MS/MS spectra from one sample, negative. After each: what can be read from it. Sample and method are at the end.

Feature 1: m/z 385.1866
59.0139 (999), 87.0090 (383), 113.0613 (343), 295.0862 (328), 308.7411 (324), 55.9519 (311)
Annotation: Ion formula C19H29O8-; adduct and structure open. It comes off at 9.5 min. Collision energy 30.
Assigned peaks: 59.0139 C2H3O2-; 87.0090 C3H3O3-; 113.0613 C6H9O2-

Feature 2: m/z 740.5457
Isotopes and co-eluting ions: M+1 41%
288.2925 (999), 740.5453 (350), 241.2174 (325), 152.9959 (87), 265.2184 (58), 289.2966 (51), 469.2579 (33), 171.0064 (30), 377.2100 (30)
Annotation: No annotation. It comes off at 9.5 min. Collision energy 30.

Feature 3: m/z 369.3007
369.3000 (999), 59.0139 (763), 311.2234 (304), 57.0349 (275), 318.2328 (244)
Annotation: Ion formula C22H41O4-; adduct and structure open. It comes off at 9.5 min. Collision energy 30.
Assigned peaks: 57.0349 C3H5O-; 59.0139 C2H3O2-; 311.2234 C18H31O4-; 369.3000 C22H41O4- (precursor)

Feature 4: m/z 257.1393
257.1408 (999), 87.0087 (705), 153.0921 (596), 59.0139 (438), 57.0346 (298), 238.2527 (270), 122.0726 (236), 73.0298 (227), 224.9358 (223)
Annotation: Ion formula C13H21O5-; adduct and structure open. It comes off at 9.5 min. Collision energy 30.
Assigned peaks: 57.0346 C3H5O-; 59.0139 C2H3O2-; 73.0298 C3H5O2-; 87.0087 C3H3O3-; 153.0921 C9H13O2-; 257.1408 C13H21O5- (precursor)

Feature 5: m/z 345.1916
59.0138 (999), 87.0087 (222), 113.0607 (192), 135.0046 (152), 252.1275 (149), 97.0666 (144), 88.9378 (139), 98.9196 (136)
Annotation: Ion formula C17H29O7-; adduct and structure open. It comes off at 9.5 min. Collision energy 30.
Assigned peaks: 59.0138 C2H3O2-; 87.0087 C3H3O3-; 97.0666 C6H9O-; 113.0607 C6H9O2-

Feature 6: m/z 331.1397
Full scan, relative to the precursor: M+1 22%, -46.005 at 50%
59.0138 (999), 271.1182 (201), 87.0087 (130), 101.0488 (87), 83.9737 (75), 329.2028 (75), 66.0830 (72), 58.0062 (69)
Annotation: Ion formula C15H23O8-; adduct and structure open. It comes off at 9.5 min. Collision energy 30.
Assigned peaks: 59.0138 C2H3O2-; 87.0087 C3H3O3-; 271.1182 C13H19O6-

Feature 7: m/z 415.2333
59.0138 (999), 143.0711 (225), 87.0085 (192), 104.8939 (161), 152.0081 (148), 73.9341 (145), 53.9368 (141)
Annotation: Ion formula C21H35O8-; adduct and structure open. It comes off at 9.5 min. Collision energy 30.
Assigned peaks: 59.0138 C2H3O2-; 87.0085 C3H3O3-; 143.0711 C7H11O3-

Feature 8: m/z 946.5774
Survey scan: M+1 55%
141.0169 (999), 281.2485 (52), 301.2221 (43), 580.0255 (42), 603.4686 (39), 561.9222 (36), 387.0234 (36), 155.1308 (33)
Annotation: No confident match or formula. It comes off at 9.5 min. Collision energy 30.

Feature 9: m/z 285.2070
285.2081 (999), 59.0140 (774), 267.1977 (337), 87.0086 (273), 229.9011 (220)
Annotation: Ion formula C16H29O4-; adduct and structure open. It comes off at 9.5 min. Collision energy 30.
Assigned peaks: 59.0140 C2H3O2-; 87.0086 C3H3O3-; 285.2081 C16H29O4- (precursor)

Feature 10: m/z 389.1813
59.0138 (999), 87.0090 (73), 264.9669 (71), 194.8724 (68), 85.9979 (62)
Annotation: Ion formula C18H29O9-; adduct and structure open. It comes off at 9.5 min. Collision energy 30.
Assigned peaks: 59.0138 C2H3O2-; 87.0090 C3H3O3-

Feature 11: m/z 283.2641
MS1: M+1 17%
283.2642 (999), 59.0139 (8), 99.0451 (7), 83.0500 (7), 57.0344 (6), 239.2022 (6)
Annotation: Ion formula C18H35O2-; adduct and structure open. Likely class: Fatty Acyls. May be an in-source fragment. It comes off at 9.5 min. Collision energy 30.
Assigned peaks: 57.0344 C3H5O-; 59.0139 C2H3O2-; 83.0500 C5H7O-; 99.0451 C5H7O2-; 239.2022 C15H27O2-; 283.2642 C18H35O2- (precursor)

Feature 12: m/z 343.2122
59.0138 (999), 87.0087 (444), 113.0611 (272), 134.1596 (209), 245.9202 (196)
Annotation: Ion formula C18H31O6-; adduct and structure open. It comes off at 9.5 min. Collision energy 30.
Assigned peaks: 59.0138 C2H3O2-; 87.0087 C3H3O3-; 113.0611 C6H9O2-

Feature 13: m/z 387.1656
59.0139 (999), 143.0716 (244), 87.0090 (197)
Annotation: Ion formula C18H27O9-; adduct and structure open. It comes off at 9.5 min. Collision energy 30.
Assigned peaks: 59.0139 C2H3O2-; 87.0090 C3H3O3-; 143.0716 C7H11O3-

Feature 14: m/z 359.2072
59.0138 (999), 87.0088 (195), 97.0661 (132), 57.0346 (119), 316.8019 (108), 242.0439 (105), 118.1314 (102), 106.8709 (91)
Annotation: Ion formula C18H31O7-; adduct and structure open. It comes off at 9.5 min. Collision energy 30.
Assigned peaks: 57.0346 C3H5O-; 59.0138 C2H3O2-; 87.0088 C3H3O3-; 97.0661 C6H9O-

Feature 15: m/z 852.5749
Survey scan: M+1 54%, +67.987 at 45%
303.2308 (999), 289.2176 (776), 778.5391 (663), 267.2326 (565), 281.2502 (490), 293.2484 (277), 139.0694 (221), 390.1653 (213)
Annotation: Head-group and chain ions give phosphatidylcholine: PC 18:1_19:4, C45H80NO8P, [M+CH3COO]-. It comes off at 9.5 min. Collision energy 30.
Assigned peaks: 267.2326 C17H31O2-; 289.2176 C19H29O2-; 293.2484 C19H33O2-; 778.5391 C44H77NO8P-

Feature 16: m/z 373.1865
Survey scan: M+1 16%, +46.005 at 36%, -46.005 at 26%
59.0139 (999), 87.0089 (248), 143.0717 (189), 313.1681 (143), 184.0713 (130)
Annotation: Ion formula C18H29O8-; adduct and structure open. It comes off at 9.5 min. Collision energy 30.
Assigned peaks: 59.0139 C2H3O2-; 87.0089 C3H3O3-; 143.0717 C7H11O3-

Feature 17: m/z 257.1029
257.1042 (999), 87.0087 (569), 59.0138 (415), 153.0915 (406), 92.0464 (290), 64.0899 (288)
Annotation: Ion formula C12H17O6-; adduct and structure open. It comes off at 9.5 min. Collision energy 30.
Assigned peaks: 59.0138 C2H3O2-; 87.0087 C3H3O3-; 153.0915 C9H13O2-; 257.1042 C12H17O6- (precursor)

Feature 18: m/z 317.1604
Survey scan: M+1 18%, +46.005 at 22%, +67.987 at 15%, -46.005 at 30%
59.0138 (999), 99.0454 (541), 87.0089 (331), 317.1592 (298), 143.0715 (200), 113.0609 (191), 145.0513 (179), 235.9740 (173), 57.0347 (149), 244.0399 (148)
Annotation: Ion formula C15H25O7-; adduct and structure open. It comes off at 9.5 min. Collision energy 30.
Assigned peaks: 57.0347 C3H5O-; 59.0138 C2H3O2-; 87.0089 C3H3O3-; 99.0454 C5H7O2-; 113.0609 C6H9O2-; 143.0715 C7H11O3-; 145.0513 C6H9O4-; 317.1592 C15H25O7- (precursor)

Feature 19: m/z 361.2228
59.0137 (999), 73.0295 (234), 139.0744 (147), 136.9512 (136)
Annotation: Ion formula C18H33O7-; adduct and structure open. It comes off at 9.5 min. Collision energy 30.
Assigned peaks: 59.0137 C2H3O2-; 73.0295 C3H5O2-

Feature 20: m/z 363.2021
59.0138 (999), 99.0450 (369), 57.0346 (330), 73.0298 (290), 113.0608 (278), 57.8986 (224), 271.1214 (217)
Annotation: Ion formula C17H31O8-; adduct and structure open. It comes off at 9.5 min. Collision energy 30.
Assigned peaks: 57.0346 C3H5O-; 59.0138 C2H3O2-; 73.0298 C3H5O2-; 99.0450 C5H7O2-; 113.0608 C6H9O2-

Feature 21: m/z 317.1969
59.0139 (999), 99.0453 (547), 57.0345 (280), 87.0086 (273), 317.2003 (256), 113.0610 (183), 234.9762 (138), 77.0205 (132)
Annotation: Ion formula C16H29O6-; adduct and structure open. It comes off at 9.5 min. Collision energy 30.
Assigned peaks: 57.0345 C3H5O-; 59.0139 C2H3O2-; 87.0086 C3H3O3-; 99.0453 C5H7O2-; 113.0610 C6H9O2-; 317.2003 C16H29O6- (precursor)

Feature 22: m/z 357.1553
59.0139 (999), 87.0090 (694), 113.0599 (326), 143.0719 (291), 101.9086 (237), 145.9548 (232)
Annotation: Ion formula C17H25O8-; adduct and structure open. It comes off at 9.5 min. Collision energy 30.
Assigned peaks: 59.0139 C2H3O2-; 87.0090 C3H3O3-; 113.0599 C6H9O2-; 143.0719 C7H11O3-

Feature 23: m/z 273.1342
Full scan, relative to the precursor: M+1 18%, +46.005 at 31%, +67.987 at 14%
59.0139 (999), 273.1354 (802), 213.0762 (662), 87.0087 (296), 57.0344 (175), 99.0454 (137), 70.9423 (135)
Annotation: Ion formula C13H21O6-; adduct and structure open. It comes off at 9.5 min. Collision energy 30.
Assigned peaks: 57.0344 C3H5O-; 59.0139 C2H3O2-; 87.0087 C3H3O3-; 99.0454 C5H7O2-; 213.0762 C10H13O5-; 273.1354 C13H21O6- (precursor)

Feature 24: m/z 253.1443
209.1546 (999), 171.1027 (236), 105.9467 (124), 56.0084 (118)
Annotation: Ion C14H21O4-, likely [M-H]- of C14H22O4; structure open. It comes off at 9.5 min. Collision energy 30.
Assigned peaks: 171.1027 C9H15O3-; 209.1546 C13H21O2-
Structure candidates for C14H22O4 [M-H]-, most likely first: C=C1C(=O)OC(CCCCCCCC)C1C(=O)O: 32%; 4-methyl-2-octyl-5-oxo-2H-furan-3-carboxylic acid, CCCCCCCCC1OC(=O)C(C)=C1C(=O)O: 6%; other: 62%

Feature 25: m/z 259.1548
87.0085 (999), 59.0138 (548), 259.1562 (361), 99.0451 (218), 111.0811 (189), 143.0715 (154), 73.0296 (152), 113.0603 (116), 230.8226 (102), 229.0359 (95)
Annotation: Ion formula C13H23O5-; adduct and structure open. It comes off at 9.5 min. Collision energy 30.
Assigned peaks: 59.0138 C2H3O2-; 73.0296 C3H5O2-; 87.0085 C3H3O3-; 99.0451 C5H7O2-; 111.0811 C7H11O-; 113.0603 C6H9O2-; 143.0715 C7H11O3-; 259.1562 C13H23O5- (precursor)

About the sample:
Species: Caenorhabditis elegans
Instrument: Thermo Orbitrap ID-X Tribrid
Study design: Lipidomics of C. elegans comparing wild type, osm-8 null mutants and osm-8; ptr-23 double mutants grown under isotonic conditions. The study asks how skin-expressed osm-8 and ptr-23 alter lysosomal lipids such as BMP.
This injection: medium: NGM plates with OP50, 51 mM NaCl; method: negative mode lipidomics, C18; material: whole worms (day 1 adults); genotype: osm-8(dr170) mutant; time: day 1 adult
Dataset: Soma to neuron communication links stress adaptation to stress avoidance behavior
